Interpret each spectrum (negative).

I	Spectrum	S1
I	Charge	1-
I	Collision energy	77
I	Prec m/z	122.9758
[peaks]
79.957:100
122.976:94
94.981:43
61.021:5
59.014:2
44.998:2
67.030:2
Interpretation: C2H3O4S-; most likely C2H4O4S as [M-H]-. No structure assigned. Class: Organic sulfonic acids and derivatives. Confidence 1.00. Retention 224 s.
Structure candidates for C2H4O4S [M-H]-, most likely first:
Sulfoacetaldehyde, O=CCS(=O)(=O)O, p=0.48
oxirane-2-sulfonic acid, O=S(=O)(O)C1CO1, p=0.04
none of these, p=0.48
Peaks:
94.981 = CH3O3S- (CO lost)
122.976 = C2H3O4S- (precursor)

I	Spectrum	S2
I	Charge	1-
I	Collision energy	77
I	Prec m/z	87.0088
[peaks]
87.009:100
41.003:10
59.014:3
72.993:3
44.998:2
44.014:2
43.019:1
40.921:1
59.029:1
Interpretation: The ion is C3H3O3-. Confidence 1.00. Retention 224 s.
Peaks:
41.003 = C2HO- (CH2O2 lost)
43.019 = C2H3O- (CO2 lost)
44.998 = CHO2- (C2H2O lost)
59.014 = C2H3O2- (CO lost)
72.993 = C2HO3- (CH2 lost)
87.009 = C3H3O3- (precursor)

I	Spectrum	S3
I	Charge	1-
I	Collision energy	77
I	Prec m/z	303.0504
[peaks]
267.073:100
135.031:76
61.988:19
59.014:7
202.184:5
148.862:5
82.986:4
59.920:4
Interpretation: The ion is C10H12ClN4O5-. Confidence 0.99. Retention 259 s.
Peaks:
59.014 = C2H3O2-
135.031 = C5H3N4O-
267.073 = C10H11N4O5- (HCl lost)

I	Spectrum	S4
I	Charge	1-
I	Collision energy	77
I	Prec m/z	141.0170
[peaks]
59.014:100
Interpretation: C4H6NaO4-; most likely C4H8O4 as [M+Na-2H]-. No structure assigned. Another ion of the same compound would help confirm this. Confidence 0.90. Retention 262 s.
Peaks:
59.014 = C2H3O2- (C2H3NaO2 lost)

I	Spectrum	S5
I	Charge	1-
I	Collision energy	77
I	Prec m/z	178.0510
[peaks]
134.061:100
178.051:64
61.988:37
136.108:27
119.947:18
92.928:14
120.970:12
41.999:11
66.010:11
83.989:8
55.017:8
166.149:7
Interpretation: The ion is C9H8NO3-. Class: Benzene and substituted derivatives. Confidence 0.99. Retention 233 s.
Peaks:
41.999 = CNO-
134.061 = C8H8NO- (CO2 lost)
178.051 = C9H8NO3- (precursor)

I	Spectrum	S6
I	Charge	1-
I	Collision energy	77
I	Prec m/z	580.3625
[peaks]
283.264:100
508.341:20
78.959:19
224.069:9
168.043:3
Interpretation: The ion is C28H55NO9P-. Class: Glycerophospholipids. Confidence 1.00. Retention 233 s.
Peaks:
78.959 = O3P-
224.069 = C7H15NO5P-
283.264 = C18H35O2-
508.341 = C25H51NO7P- (C3H4O2 lost)

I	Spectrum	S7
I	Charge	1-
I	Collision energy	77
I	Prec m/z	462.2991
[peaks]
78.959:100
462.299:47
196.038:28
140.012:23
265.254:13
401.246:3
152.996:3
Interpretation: C23H45NO6P-; most likely C23H46NO6P as [M-H]-. No structure assigned. Confidence 1.00. Retention 231 s.
Peaks:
78.959 = O3P-
140.012 = C2H7NO4P-
196.038 = C5H11NO5P-
265.254 = C18H33O-
462.299 = C23H45NO6P- (precursor)

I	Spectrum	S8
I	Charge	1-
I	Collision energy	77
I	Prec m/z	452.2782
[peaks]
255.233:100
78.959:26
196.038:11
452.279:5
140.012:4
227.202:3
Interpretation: Fragments are those of a lysophosphatidylethanolamine. Mass fits LPE 16:0, C21H44NO7P, as [M-H]-. Retention 242 s.
Peaks:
78.959 = O3P-
140.012 = C2H7NO4P-
196.038 = C5H11NO5P-
255.233 = C16H31O2-
452.279 = C21H43NO7P- (precursor)

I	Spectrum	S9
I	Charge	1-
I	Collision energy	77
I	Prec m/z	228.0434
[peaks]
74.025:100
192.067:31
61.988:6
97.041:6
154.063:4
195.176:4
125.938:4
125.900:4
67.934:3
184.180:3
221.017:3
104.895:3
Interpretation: Phenylacetylglycine, O=C(O)CNC(=O)Cc1ccccc1; C10H11NO3, [M+Cl]-. No standard was run. Class: Carboxylic acids and derivatives. Confidence 0.95. Retention 226 s.
Structure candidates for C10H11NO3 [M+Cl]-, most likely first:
Phenylacetylglycine, O=C(O)CNC(=O)Cc1ccccc1, p=0.95
none of these, p=0.05
Peaks:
74.025 = C2H4NO2- glycinate
192.067 = C10H10NO3- (HCl lost)

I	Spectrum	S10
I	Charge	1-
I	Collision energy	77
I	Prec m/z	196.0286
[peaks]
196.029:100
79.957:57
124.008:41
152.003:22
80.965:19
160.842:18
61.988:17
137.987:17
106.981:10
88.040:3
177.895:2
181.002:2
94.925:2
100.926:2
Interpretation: The ion is C5H10NO5S-. Class: Organic sulfonic acids and derivatives. Confidence 1.00. Retention 222 s.
Peaks:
80.965 = HO3S-
88.040 = C3H6NO2-
106.981 = C2H3O3S- (C3H7NO2 lost)
124.008 = C2H6NO3S- (C3H4O2 lost)
137.987 = C2H4NO4S- (C3H6O lost)
152.003 = C3H6NO4S- (C2H4O lost)
196.029 = C5H10NO5S- (precursor)

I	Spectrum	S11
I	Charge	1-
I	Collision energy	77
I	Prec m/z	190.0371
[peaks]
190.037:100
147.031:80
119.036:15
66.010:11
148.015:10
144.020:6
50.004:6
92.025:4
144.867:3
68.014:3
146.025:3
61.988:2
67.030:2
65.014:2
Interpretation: C7H4N5O2-; most likely C7H5N5O2 as [M-H]-. No structure assigned. Confidence 0.98. Retention 223 s.
Structure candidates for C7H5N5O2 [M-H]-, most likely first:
2-amino-4-oxo-1H-pteridine-6-carbaldehyde, Nc1nc(=O)c2nc(C=O)cnc2[nH]1, p=0.35
7-amino-8H-pyrazino[2,3-e][1,3]diazepine-5,9-dione, Nc1nc(=O)c2nccnc2c(=O)[nH]1, p=0.09
ADG, NC(=O)C1=C2C(=O)N=C(N)N=C2N=C1, p=0.04
2-amino-7-methylpteridine-4,6-dione, CC1=NC2=NC(N)=NC(=O)C2=NC1=O, p=0.04
none of these, p=0.48
Peaks:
50.004 = C3N-
92.025 = C4H2N3- (C3H2N2O2 lost)
119.036 = C5H3N4- (C2HNO2 lost)
190.037 = C7H4N5O2- (precursor)

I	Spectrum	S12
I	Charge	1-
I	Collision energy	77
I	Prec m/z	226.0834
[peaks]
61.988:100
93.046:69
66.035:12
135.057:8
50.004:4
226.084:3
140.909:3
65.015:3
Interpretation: The ion is C9H12N3O4-. Confidence 1.00. Retention 251 s.
Peaks:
66.035 = C4H4N-
93.046 = C5H5N2-
135.057 = C7H7N2O- (C2H5NO3 lost)
226.084 = C9H12N3O4- (precursor)

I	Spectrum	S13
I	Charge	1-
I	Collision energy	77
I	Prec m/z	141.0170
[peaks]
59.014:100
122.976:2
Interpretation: The ion is C4H6NaO4-. Another ion of the same compound would help confirm this. Confidence 0.90. Retention 233 s.
Peaks:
59.014 = C2H3O2- (C2H3NaO2 lost)

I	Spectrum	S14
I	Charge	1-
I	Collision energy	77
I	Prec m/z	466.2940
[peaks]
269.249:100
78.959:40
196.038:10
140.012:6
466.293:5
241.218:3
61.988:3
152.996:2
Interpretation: [M-H]- of LPE 17:0, C22H46NO7P (rule-based lipid annotation). Retention 241 s.
Peaks:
78.959 = O3P-
140.012 = C2H7NO4P-
196.038 = C5H11NO5P-
269.249 = C17H33O2-
466.293 = C22H45NO7P- (precursor)

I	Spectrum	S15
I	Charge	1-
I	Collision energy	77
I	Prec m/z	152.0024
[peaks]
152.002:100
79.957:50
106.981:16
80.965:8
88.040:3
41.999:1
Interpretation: The ion is C3H6NO4S-. Class: Organic sulfonic acids and derivatives. Confidence 1.00. Retention 222 s.
Peaks:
80.965 = HO3S- (C3H5NO lost)
88.040 = C3H6NO2- (O2S lost)
106.981 = C2H3O3S- (CH3NO lost)
152.002 = C3H6NO4S- (precursor)

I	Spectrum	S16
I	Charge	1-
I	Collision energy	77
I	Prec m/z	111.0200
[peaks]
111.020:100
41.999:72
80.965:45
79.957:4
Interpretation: C4H3N2O2-; most likely C4H4N2O2 as [M-H]-. No structure assigned. Confidence 0.91. Retention 248 s.
Structure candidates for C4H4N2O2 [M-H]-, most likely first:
Uracil, O=c1cc[nH]c(=O)[nH]1, p=0.31
none of these, p=0.69
Peaks:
41.999 = CNO- (C3H3NO lost)
111.020 = C4H3N2O2- (precursor)

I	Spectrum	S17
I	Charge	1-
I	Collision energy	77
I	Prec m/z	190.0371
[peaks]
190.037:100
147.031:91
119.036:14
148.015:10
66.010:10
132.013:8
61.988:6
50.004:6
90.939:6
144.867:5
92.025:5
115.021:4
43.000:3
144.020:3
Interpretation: C7H4N5O2-; most likely C7H5N5O2 as [M-H]-. No structure assigned. Class: Pteridines and derivatives. Confidence 0.97. Retention 263 s.
Structure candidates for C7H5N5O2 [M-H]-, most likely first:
2-amino-4-oxo-1H-pteridine-6-carbaldehyde, Nc1nc(=O)c2nc(C=O)cnc2[nH]1, p=0.35
7-amino-8H-pyrazino[2,3-e][1,3]diazepine-5,9-dione, Nc1nc(=O)c2nccnc2c(=O)[nH]1, p=0.09
ADG, NC(=O)C1=C2C(=O)N=C(N)N=C2N=C1, p=0.04
2-amino-7-methylpteridine-4,6-dione, CC1=NC2=NC(N)=NC(=O)C2=NC1=O, p=0.04
none of these, p=0.48
Peaks:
50.004 = C3N-
92.025 = C4H2N3- (C3H2N2O2 lost)
119.036 = C5H3N4- (C2HNO2 lost)
190.037 = C7H4N5O2- (precursor)

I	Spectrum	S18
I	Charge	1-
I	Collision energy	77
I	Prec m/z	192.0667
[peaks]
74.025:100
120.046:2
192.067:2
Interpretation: Phenylacetylglycine, O=C(O)CNC(=O)Cc1ccccc1; C10H11NO3, [M-H]-. No standard was run. Confidence 0.93. Retention 222 s.
Structure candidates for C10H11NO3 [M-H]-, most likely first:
Phenylacetylglycine, O=C(O)CNC(=O)Cc1ccccc1, p=0.93
none of these, p=0.07
Peaks:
74.025 = C2H4NO2- glycinate
192.067 = C10H10NO3- (precursor)

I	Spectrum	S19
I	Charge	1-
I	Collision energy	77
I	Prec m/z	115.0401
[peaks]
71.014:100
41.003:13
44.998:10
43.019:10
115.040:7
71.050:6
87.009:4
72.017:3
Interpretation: The ion is C5H7O3-. Confidence 1.00. Retention 238 s.
Peaks:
41.003 = C2HO- (C3H6O2 lost)
43.019 = C2H3O- (C3H4O2 lost)
44.998 = CHO2- (C4H6O lost)
71.014 = C3H3O2- (C2H4O lost)
71.050 = C4H7O- (CO2 lost)
115.040 = C5H7O3- (precursor)

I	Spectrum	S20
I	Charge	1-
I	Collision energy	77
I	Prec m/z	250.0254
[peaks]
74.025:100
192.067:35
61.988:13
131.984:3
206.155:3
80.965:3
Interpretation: The ion is C10H10ClNNaO3-. Another ion of the same compound would help confirm this. Confidence 0.97. Retention 227 s.
Peaks:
74.025 = C2H4NO2-
192.067 = C10H10NO3- (ClNa lost)

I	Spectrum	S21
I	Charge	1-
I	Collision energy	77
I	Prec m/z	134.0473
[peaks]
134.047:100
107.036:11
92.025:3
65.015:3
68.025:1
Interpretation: Adenine, Nc1nc[nH]c2ncnc1-2; C5H5N5, [M-H]-. No standard was run. Confidence 0.95. Retention 243 s.
Structure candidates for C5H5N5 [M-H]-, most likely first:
Adenine, Nc1nc[nH]c2ncnc1-2, p=0.95
none of these, p=0.05
Peaks:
65.015 = C3HN2- (C2H3N3 lost)
92.025 = C4H2N3- (CH2N2 lost)
107.036 = C4H3N4- (HCN lost)
134.047 = C5H4N5- (precursor)

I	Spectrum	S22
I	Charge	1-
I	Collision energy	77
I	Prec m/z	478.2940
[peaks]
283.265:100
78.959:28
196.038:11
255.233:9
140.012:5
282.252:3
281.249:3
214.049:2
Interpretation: Best ion formula, uncertain: C23H45NO7P-. Confidence 0.84. Retention 239 s.
Peaks:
78.959 = O3P-
140.012 = C2H7NO4P-
196.038 = C5H11NO5P-
255.233 = C16H31O2-
283.265 = C18H35O2-

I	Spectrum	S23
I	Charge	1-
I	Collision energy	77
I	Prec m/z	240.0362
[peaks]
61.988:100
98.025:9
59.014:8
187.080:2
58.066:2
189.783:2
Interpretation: Best ion formula, uncertain: C6H10NO9-. Confidence 0.66. Retention 224 s.
Peaks:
59.014 = C2H3O2-
98.025 = C4H4NO2-

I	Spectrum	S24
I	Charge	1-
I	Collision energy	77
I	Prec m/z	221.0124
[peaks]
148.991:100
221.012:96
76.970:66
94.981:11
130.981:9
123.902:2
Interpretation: Formula only (level 4): C7H10O6S, [M-H]-. Retention 265 s.
Peaks:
76.970 = CHO2S-
94.981 = CH3O3S-
130.981 = C4H3O3S- (C3H6O3 lost)
148.991 = C4H5O4S- (C3H4O2 lost)
221.012 = C7H9O6S- (precursor)

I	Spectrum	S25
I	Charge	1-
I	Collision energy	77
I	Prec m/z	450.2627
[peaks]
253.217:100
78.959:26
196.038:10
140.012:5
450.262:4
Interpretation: Lipid: LPE 16:1 (C21H42NO7P, [M-H]-). Retention 242 s.
Peaks:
78.959 = O3P-
140.012 = C2H7NO4P-
196.038 = C5H11NO5P-
253.217 = C16H29O2-
450.262 = C21H41NO7P- (precursor)

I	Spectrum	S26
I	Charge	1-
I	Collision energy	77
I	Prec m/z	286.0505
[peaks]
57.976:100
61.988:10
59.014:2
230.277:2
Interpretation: The ion is C10H12N3O5S-. Confidence 0.94. Retention 238 s.
Peaks:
57.976 = CNS-

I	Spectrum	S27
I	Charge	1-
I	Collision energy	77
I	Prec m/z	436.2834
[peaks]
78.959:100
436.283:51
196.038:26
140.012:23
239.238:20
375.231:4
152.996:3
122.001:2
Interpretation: The ion is C21H43NO6P-. Class: Glycerophospholipids. Confidence 1.00. Retention 231 s.
Peaks:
78.959 = O3P-
140.012 = C2H7NO4P-
196.038 = C5H11NO5P-
239.238 = C16H31O-
436.283 = C21H43NO6P- (precursor)

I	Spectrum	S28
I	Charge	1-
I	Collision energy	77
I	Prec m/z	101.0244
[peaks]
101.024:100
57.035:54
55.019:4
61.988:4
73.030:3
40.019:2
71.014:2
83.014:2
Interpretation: The ion is C4H5O3-. Confidence 1.00. Retention 252 s.
Peaks:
55.019 = C3H3O- (CH2O2 lost)
57.035 = C3H5O- (CO2 lost)
73.030 = C3H5O2- (CO lost)
101.024 = C4H5O3- (precursor)

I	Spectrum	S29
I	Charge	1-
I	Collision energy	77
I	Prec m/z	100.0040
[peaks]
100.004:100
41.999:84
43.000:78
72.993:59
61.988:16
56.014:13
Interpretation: The ion is C3H2NO3-. Confidence 0.99. Retention 225 s.
Peaks:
41.999 = CNO- (C2H2O2 lost)
56.014 = C2H2NO- (CO2 lost)
72.993 = C2HO3- (HCN lost)
100.004 = C3H2NO3- (precursor)

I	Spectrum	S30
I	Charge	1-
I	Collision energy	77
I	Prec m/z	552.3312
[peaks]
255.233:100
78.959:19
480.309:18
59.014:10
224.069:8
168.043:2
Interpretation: The ion is C26H51NO9P-. Class: Glycerophospholipids. Confidence 0.99. Retention 235 s.
Peaks:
59.014 = C2H3O2-
78.959 = O3P-
224.069 = C7H15NO5P-
255.233 = C16H31O2-
480.309 = C23H47NO7P- (C3H4O2 lost)

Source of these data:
Source: Mus musculus
Instrument: Thermo orbitrap exploris 240
Treatment: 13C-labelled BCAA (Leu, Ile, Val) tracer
Genotype: control (empty vector)
Material: differentiated brown adipocytes
Time: 2 h
Run details: chromatography: HILIC; ACQUITY UPLC BEH Amide (100 × 2.1mm, 1.7um)
Title: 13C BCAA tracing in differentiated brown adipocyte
